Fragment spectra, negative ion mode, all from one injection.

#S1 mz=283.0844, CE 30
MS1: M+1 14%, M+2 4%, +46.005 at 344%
strong (>30%): 96.9596 [HO4S-]
medium (5-30%): 203.1278 [C10H19O4- (SO3 lost)] 240.1312 283.0849 [precursor]
weak (<5%): 59.0136 74.0244 163.1119 195.1384 223.1332 239.1276 241.1342 255.0295 268.0362
Annotation?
Ion C10H19O7S-, likely [M-H]- of C10H20O7S; structure open. Elutes at 3.2 min.

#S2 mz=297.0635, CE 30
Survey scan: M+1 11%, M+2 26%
strong (>30%): 96.9596 [HO4S-] 297.0644 [precursor]
medium (5-30%): 217.1071 [C10H17O5- (SO3 lost)]
weak (<5%): 59.0136 [C2H3O2-] 155.1072 207.1380 218.1103 261.1479
Identity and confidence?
Ion C10H17O8S-, likely [M-H]- of C10H18O8S; structure open. Elutes at 3.2 min.

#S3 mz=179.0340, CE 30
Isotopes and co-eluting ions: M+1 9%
strong (>30%): 120.0211 [C7H4O2-•] 179.0341 [precursor]
medium (5-30%): 92.0264 [C6H4O-•] 136.0161 [C7H4O3-•] 151.0394 [C8H7O3- (CO lost)]
weak (<5%): 93.0291 119.0135 121.0257
Best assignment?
Composition C9H7O4-; not identified further. May be an in-source fragment. Elutes at 3.2 min.

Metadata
Sample origin: Medicago sativa (alfalfa silage)
Instrument: Thermo Orbitrap Exploris 120
Material: alfalfa silage
Treatment: no inoculation (water spray control)
Method: negative mode
This injection: factor: No inoculation; sample source: CK Silage; chromatography: Reversed phase; Phenomenex Kinetex HILIC (50 x 2.1 mm, 2.6 μm)
Data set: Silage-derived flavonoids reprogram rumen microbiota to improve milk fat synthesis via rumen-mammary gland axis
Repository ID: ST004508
